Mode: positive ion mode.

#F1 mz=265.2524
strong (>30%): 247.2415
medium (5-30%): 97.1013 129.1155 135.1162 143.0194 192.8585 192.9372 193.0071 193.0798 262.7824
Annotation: Ion formula C18H33O+; adduct and structure open. (p = 0.98). Elutes at 10.8 min.
Peaks:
  97.1013 C7H13+
  135.1162 C10H15+
  247.2415 C18H31+ (loss of H2O)

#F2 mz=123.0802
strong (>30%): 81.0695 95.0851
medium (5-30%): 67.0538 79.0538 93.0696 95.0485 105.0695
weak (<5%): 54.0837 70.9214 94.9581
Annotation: Ion formula C8H11O+; adduct and structure open. (p = 1.00). Elutes at 5.9 min.
Peaks:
  67.0538 C5H7+ (loss of C3H4O)
  79.0538 C6H7+ (loss of C2H4O)
  81.0695 C6H9+ (loss of C2H2O)
  93.0696 C7H9+ (loss of CH2O)
  95.0485 C6H7O+ (loss of C2H4)
  95.0851 C7H11+ (loss of CO)
  105.0695 C8H9+ (loss of H2O)

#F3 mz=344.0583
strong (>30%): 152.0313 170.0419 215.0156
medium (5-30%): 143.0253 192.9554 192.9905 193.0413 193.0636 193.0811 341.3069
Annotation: Ion formula C11H15NNaO10+; adduct and structure open. Class: Carboxylic acids and derivatives. (p = 0.91). Elutes at 1.1 min.
Peaks:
  152.0313 C5H7NNaO3+
  170.0419 C5H9NNaO4+
  215.0156 C6H8NaO7+

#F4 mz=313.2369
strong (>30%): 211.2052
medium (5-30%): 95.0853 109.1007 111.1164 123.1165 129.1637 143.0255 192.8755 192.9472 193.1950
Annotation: Ion formula C18H33O4+; adduct and structure open. (p = 0.98). Elutes at 9.7 min.
Peaks:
  95.0853 C7H11+
  109.1007 C8H13+
  111.1164 C8H15+
  123.1165 C9H15+
  129.1637 C9H21+
  193.1950 C14H25+
  211.2052 C14H27O+

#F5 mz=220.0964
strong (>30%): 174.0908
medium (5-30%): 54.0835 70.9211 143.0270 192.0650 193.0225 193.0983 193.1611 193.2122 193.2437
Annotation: Ion formula C12H14NO3+; adduct and structure open. (p = 0.98). Elutes at 5.0 min.
Peaks:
  174.0908 C11H12NO+ (loss of CH2O2)
  192.0650 C10H10NO3+ (loss of C2H4)

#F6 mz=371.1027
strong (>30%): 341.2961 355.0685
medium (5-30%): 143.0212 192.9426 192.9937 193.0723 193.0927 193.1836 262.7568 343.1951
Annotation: No annotation. Elutes at 5.3 min.

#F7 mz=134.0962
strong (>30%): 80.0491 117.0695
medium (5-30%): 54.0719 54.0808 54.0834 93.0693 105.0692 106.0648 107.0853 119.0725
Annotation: Ion formula C9H12N+; adduct and structure open. (p = 1.00). Elutes at 6.1 min.
Peaks:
  80.0491 C5H6N+ (loss of C4H6)
  93.0693 C7H9+ (loss of C2H3N)
  105.0692 C8H9+ (loss of CH3N)
  106.0648 C7H8N+ (loss of C2H4)
  107.0853 C8H11+ (loss of HCN)
  117.0695 C9H9+ (loss of NH3)

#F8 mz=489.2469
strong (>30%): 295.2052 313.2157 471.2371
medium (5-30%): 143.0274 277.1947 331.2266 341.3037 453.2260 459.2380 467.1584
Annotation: Ion formula C27H37O8+; adduct and structure open. (p = 0.95). Elutes at 6.8 min.
Peaks:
  277.1947 C21H25+
  295.2052 C21H27O+
  313.2157 C21H29O2+
  331.2266 C21H31O3+
  453.2260 C27H33O6+ (loss of 2 H2O)
  459.2380 C26H35O7+ (loss of CH2O)
  471.2371 C27H35O7+ (loss of H2O)

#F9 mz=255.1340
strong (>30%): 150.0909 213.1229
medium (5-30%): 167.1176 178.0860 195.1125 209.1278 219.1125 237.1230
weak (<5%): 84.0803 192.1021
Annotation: Ion formula C12H19N2O4+; adduct and structure open. Class: Carboxylic acids and derivatives. (p = 1.00). Elutes at 5.4 min.
Peaks:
  84.0803 C5H10N+
  150.0909 C9H12NO+
  167.1176 C9H15N2O+ (loss of C3H4O3)
  178.0860 C10H12NO2+ (loss of C2H7NO2)
  192.1021 C11H14NO2+ (loss of CH5NO2)
  195.1125 C10H15N2O2+ (loss of C2H4O2)
  209.1278 C11H17N2O2+ (loss of CH2O2)
  213.1229 C10H17N2O3+ (loss of C2H2O)
  219.1125 C12H15N2O2+ (loss of 2 H2O)
  237.1230 C12H17N2O3+ (loss of H2O)

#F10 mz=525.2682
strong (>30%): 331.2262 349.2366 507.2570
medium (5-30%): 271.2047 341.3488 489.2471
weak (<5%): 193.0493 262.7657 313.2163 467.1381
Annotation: Tentative composition C27H41O10+. (p = 0.61). Elutes at 7.0 min.
Peaks:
  271.2047 C19H27O+
  331.2262 C21H31O3+
  349.2366 C21H33O4+
  489.2471 C27H37O8+ (loss of 2 H2O)
  507.2570 C27H39O9+ (loss of H2O)
Chance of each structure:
  CC12CC(=O)C3C(CCC4CC(O)CCC43C)C1CCC2C(=O)COC1OC(C(=O)O)C(O)C(O)C1O as [M+H]+ (0.30)
  Cortolone-3-glucuronide, CC12CC(OC3OC(C(=O)O)C(O)C(O)C3O)CCC1CCC1C2C(=O)CC2(C)C1CCC2(O)C(O)CO as [M+H-H2O]+ (0.20)
  other (0.50)

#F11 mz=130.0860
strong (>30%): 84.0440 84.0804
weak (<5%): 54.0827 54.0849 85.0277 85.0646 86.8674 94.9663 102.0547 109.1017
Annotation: Ion formula C6H12NO2+; adduct and structure open. (p = 1.00). Elutes at 0.9 min.
Peaks:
  84.0440 C4H6NO+ (loss of C2H6O)
  84.0804 C5H10N+ (loss of CH2O2)
  85.0646 C5H9O+ (loss of CH3NO)
  102.0547 C4H8NO2+ (loss of C2H4)

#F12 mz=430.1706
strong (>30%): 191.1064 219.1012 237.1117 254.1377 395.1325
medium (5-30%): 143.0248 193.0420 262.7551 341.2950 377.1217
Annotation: Ion formula C19H28NO10+; adduct and structure open. (p = 0.98). Elutes at 6.5 min.
Peaks:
  191.1064 C12H15O2+
  219.1012 C13H15O3+
  237.1117 C13H17O4+
  254.1377 C13H20NO4+
  377.1217 C19H21O8+ (loss of 2 H2O + NH3)
  395.1325 C19H23O9+ (loss of H2O + NH3)

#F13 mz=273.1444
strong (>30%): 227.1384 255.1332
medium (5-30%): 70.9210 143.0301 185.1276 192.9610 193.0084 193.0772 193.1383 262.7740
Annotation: Ion formula C12H21N2O5+; adduct and structure open. (p = 0.99). Elutes at 3.4 min.
Peaks:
  185.1276 C9H17N2O2+ (loss of C3H4O3)
  227.1384 C11H19N2O3+ (loss of CH2O2)
  255.1332 C12H19N2O4+ (loss of H2O)

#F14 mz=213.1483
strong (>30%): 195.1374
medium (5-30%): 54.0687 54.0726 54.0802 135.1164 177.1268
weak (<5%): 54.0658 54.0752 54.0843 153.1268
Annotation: C12H21O3+; most likely C12H20O3 as [M+H]+. No structure assigned. (p = 0.90). Elutes at 7.3 min.
Peaks:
  135.1164 C10H15+ (loss of C2H6O3)
  177.1268 C12H17O+ (loss of 2 H2O)
  195.1374 C12H19O2+ (loss of H2O)
Chance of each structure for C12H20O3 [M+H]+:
  Dihydrojasmonic Acid, CCCCCC1C(=O)CCC1CC(=O)O (0.07)
  CC1(C)C2CCC1(C)C(O)(CC(=O)O)C2 (0.04)
  other (0.89)

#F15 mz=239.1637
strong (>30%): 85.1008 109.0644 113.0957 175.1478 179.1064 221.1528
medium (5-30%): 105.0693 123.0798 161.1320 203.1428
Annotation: Ion formula C14H23O3+; adduct and structure open. (p = 1.00). Elutes at 7.0 min.
Peaks:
  85.1008 C6H13+
  105.0693 C8H9+
  109.0644 C7H9O+
  113.0957 C7H13O+
  123.0798 C8H11O+
  161.1320 C12H17+ (loss of C2H6O3)
  175.1478 C13H19+ (loss of CH2O2 + H2O)
  179.1064 C11H15O2+ (loss of C3H8O)
  203.1428 C14H19O+ (loss of 2 H2O)
  221.1528 C14H21O2+ (loss of H2O)

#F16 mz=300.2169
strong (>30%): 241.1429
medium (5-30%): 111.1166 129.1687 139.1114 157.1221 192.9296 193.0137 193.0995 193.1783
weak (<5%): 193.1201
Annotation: Ion formula C16H30NO4+; adduct and structure open. (p = 0.95). Elutes at 7.3 min.
Peaks:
  111.1166 C8H15+
  139.1114 C9H15O+
  157.1221 C9H17O2+
  241.1429 C13H21O4+ (loss of C3H9N)

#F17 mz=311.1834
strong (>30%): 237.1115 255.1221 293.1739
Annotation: C17H27O5+; most likely C17H26O5 as [M+H]+. No structure assigned. (p = 0.98). Elutes at 9.7 min.
Peaks:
  237.1115 C13H17O4+ (loss of C4H10O)
  255.1221 C13H19O5+ (loss of C4H8)
  293.1739 C17H25O4+ (loss of H2O)

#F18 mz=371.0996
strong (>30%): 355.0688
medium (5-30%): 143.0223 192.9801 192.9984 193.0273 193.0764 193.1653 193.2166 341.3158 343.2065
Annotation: Unassigned. Elutes at 1.2 min.

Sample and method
Source: Homo sapiens
Mass spectrometer: LTQ Orbitrap
Method: positive ionization, DDA, LTQ Orbitrap
Time: 360 min
Treatment: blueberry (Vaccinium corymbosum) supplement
Material: urine
Data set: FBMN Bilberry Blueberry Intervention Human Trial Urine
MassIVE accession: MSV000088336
